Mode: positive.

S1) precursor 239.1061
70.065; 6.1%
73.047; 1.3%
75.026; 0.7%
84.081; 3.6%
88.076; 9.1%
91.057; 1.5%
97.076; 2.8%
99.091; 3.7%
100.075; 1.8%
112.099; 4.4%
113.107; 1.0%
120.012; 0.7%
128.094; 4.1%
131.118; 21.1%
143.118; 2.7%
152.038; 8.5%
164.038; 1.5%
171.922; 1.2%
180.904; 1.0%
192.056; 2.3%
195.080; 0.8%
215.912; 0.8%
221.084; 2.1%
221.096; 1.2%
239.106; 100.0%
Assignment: C8H18N2O4S, seen as [M+H]+. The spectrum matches 4-(2-Hydroxyethyl)-1-piperazineethanesulfonic acid, O=S(=O)(O)CCN1CCN(CCO)CC1 (MSI level 2). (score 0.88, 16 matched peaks). It comes off at 1.0 min. Collision energy 35.
Peak assignments: 70.065 C4H8N+; 84.081 C5H10N+; 88.076 C4H10NO+; 97.076 C5H9N2+; 99.091 C5H11N2+; 100.075 C5H10NO+; 131.118 C6H15N2O+ (piece *N1CCN(CCO)CC1); 143.118 C7H15N2O+ (piece *CN1CCN(CCO)CC1); 152.038 C4H10NO3S+ (loss of C4H9NO); 164.038 C5H10NO3S+ (loss of C3H9NO); 195.080 C6H15N2O3S+ (loss of C2H4O); 221.096 C8H17N2O3S+ (loss of H2O); 239.106 C8H19N2O4S+ precursor

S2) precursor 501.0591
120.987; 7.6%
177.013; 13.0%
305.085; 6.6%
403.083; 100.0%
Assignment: Unassigned. It comes off at 1.1 min. Collision energy 35.

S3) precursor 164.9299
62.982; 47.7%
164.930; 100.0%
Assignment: Unknown. It comes off at 1.0 min. Collision energy 35.

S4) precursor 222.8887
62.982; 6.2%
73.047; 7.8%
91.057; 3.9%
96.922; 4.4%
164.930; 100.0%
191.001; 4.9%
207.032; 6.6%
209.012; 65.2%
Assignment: Unknown. It comes off at 1.0 min. Collision energy 35.

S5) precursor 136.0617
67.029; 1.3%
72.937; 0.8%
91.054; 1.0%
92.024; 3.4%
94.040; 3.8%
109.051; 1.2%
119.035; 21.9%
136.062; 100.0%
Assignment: Adenine, C5H5N5, [M+H]+, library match (level 2). SMILES Nc1ncnc2[nH]cnc12 A positional isomer or stereoisomer could give the same spectrum. Belongs to Organoheterocyclic compounds / Imidazopyrimidines. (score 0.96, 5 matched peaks). It comes off at 1.1 min. Collision energy 35.
Peak assignments: 67.029 C3H3N2+ (loss of C2H3N3); 92.024 C4H2N3+ (loss of CH4N2); 94.040 C4H4N3+ (loss of CH2N2); 109.051 C4H5N4+ (loss of HCN); 119.035 C5H3N4+ (loss of NH3); 136.062 C5H6N5+ precursor

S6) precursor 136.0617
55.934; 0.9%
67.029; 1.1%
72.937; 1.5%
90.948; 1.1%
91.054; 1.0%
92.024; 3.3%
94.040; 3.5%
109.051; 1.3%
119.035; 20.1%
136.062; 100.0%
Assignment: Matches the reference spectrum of Adenine. Formula C5H5N5, ion [M+H]+, structure Nc1ncnc2[nH]cnc12. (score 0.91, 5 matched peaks). It comes off at 1.2 min. Collision energy 35.
Peak assignments: 67.029 C3H3N2+ (loss of C2H3N3); 92.024 C4H2N3+ (loss of CH4N2); 94.040 C4H4N3+ (loss of CH2N2); 109.051 C4H5N4+ (loss of HCN); 119.035 C5H3N4+ (loss of NH3); 136.062 C5H6N5+ precursor

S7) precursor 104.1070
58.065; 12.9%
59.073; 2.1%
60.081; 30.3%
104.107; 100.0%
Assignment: The ion is C5H14NO+. Likely class: Organonitrogen compounds. May be an in-source fragment. It comes off at 1.1 min. Collision energy 35.
Peak assignments: 58.065 C3H8N+ (loss of C2H6O); 60.081 C3H10N+ (loss of C2H4O); 104.107 C5H14NO+ precursor

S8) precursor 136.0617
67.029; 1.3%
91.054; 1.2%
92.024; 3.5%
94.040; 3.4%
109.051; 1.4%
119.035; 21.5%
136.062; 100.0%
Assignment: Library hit: Adenine; C5H5N5; [M+H]+; Nc1ncnc2[nH]cnc12. Compound class: Imidazopyrimidines. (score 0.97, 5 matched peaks). It comes off at 1.0 min. Collision energy 35.
Peak assignments: 67.029 C3H3N2+ (loss of C2H3N3); 92.024 C4H2N3+ (loss of CH4N2); 94.040 C4H4N3+ (loss of CH2N2); 109.051 C4H5N4+ (loss of HCN); 119.035 C5H3N4+ (loss of NH3); 136.062 C5H6N5+ precursor

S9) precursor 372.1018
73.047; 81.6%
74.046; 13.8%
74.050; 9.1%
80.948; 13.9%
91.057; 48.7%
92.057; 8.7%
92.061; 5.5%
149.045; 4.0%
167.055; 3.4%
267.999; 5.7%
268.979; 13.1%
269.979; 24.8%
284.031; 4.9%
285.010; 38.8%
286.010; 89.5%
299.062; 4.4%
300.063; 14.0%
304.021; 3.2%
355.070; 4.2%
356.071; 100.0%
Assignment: No confident match or formula. It comes off at 1.0 min. Collision energy 35.

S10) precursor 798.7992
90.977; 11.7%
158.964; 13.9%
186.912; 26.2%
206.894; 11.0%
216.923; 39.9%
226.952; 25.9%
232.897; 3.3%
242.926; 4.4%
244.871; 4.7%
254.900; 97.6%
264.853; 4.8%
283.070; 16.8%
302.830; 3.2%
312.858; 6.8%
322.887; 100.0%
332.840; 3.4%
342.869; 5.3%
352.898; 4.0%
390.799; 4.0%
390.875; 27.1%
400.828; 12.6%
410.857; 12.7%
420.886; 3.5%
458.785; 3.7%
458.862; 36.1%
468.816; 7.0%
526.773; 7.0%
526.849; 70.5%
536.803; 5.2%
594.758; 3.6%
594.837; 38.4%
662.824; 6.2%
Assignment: Unassigned. It comes off at 0.9 min. Collision energy 35.

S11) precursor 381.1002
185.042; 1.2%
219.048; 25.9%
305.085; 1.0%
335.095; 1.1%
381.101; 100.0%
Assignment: [M+Na]+ of Lactobionic acid (C12H22O12); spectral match. O=C(O)C(O)C(O)C(OC1OC(CO)C(O)C(O)C1O)C(O)CO No standard was run, so an isomer is possible. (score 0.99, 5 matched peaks). It comes off at 1.1 min. Collision energy 35.
Peak assignments: 185.042 C6H10NaO5+; 219.048 C6H12NaO7+; 305.085 C10H18NaO9+ (loss of C2H4O3); 335.095 C11H20NaO10+ (loss of CH2O2); 381.101 C12H22NaO12+ precursor

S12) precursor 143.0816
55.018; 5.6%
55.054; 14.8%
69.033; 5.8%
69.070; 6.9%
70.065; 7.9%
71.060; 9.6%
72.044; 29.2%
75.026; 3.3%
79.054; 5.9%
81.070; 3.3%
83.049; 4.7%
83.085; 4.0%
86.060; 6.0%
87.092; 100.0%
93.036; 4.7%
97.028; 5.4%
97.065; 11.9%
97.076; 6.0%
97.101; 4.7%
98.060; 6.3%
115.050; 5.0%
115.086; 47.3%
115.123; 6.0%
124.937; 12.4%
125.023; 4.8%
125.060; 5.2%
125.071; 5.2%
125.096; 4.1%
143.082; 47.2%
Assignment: The ion is C6H11N2O2+. It comes off at 1.2 min. Collision energy 35.
Peak assignments: 55.018 C3H3O+ (loss of C3H8N2O); 55.054 C4H7+ (loss of C2H4N2O2); 69.033 C4H5O+ (loss of C2H6N2O); 69.070 C5H9+ (loss of CH2N2O2); 70.065 C4H8N+ (loss of C2H3NO2); 71.060 C3H7N2+ (loss of C3H4O2); 72.044 C3H6NO+ (loss of C3H5NO); 83.049 C5H7O+ (loss of CH4N2O); 86.060 C4H8NO+ (loss of C2H3NO); 87.092 C4H11N2+ (loss of C2O2); 97.028 C5H5O2+ (loss of CH6N2); 97.076 C5H9N2+ (loss of CH2O2); 98.060 C5H8NO+ (loss of CH3NO); 115.050 C4H7N2O2+ (loss of C2H4); 115.086 C5H11N2O+ (loss of CO); 125.071 C6H9N2O+ (loss of H2O); 143.082 C6H11N2O2+ precursor
Possible structures for C6H10N2O2 [M+H]+ (probability): piperazine-1,4-dicarbaldehyde, O=CN1CCN(C=O)CC1, p=0.30; Cyclo(-Ala-Ala), CC1NC(=O)C(C)NC1=O, p=0.06; 3-methyl-2-oxopiperazine-1-carbaldehyde, CC1NCCN(C=O)C1=O, p=0.04; 2-oxo-2-piperazin-1-ylacetaldehyde, O=CC(=O)N1CCNCC1, p=0.03; 1-ethylpiperazine-2,3-dione, CCN1CCNC(=O)C1=O, p=0.03; something else, p=0.54

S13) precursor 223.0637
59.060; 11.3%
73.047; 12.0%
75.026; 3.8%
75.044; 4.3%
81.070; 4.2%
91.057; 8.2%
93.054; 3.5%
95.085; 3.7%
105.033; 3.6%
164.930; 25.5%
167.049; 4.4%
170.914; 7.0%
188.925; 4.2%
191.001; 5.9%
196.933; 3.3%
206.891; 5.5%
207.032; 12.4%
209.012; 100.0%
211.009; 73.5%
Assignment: No confident match or formula. It comes off at 1.1 min. Collision energy 35.

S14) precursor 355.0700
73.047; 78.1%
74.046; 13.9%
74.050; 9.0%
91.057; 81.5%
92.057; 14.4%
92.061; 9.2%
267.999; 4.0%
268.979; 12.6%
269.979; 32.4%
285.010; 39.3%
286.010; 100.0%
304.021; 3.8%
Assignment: Unknown. It comes off at 1.0 min. Collision energy 35.

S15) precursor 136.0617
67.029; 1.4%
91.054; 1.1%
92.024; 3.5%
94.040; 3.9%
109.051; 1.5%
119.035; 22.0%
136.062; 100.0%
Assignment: Putatively Adenine (C5H5N5, [M+H]+): Nc1ncnc2[nH]cnc12. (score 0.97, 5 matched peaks). It comes off at 1.0 min. Collision energy 35.
Peak assignments: 67.029 C3H3N2+ (loss of C2H3N3); 92.024 C4H2N3+ (loss of CH4N2); 94.040 C4H4N3+ (loss of CH2N2); 109.051 C4H5N4+ (loss of HCN); 119.035 C5H3N4+ (loss of NH3); 136.062 C5H6N5+ precursor

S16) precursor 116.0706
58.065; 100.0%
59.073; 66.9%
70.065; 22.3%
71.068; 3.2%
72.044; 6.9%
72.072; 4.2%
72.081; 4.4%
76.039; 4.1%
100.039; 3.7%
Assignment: The ion is C5H10NO2+. It comes off at 1.1 min. Collision energy 35.
Peak assignments: 58.065 C3H8N+ (loss of C2H2O2); 70.065 C4H8N+ (loss of CH2O2); 72.044 C3H6NO+ (loss of C2H4O); 72.081 C4H10N+ (loss of CO2); 76.039 C2H6NO2+ (loss of C3H4)
Possible structures for C5H10NO2 [M]+ (probability): C[N+](C)(C)C(=O)C=O (in silico), p=0.09; C[N+](C)(C)C1OC1=O (in silico), p=0.03; something else, p=0.88

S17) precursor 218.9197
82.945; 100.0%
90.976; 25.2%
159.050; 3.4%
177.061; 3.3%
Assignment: Not annotated. It comes off at 1.0 min. Collision energy 35.

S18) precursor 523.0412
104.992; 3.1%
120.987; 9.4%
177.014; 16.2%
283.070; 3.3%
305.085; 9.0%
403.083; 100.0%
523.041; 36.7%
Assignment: No confident match or formula. It comes off at 1.1 min. Collision energy 35.

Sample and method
Organism: Homo sapiens
Instrument: Thermo Orbitrap Fusion Lumos Tribrid
Clinical group: leukemia
Material: pre-infusion CD19 CAR-T cells
Method: reversed-phase positive mode
Sample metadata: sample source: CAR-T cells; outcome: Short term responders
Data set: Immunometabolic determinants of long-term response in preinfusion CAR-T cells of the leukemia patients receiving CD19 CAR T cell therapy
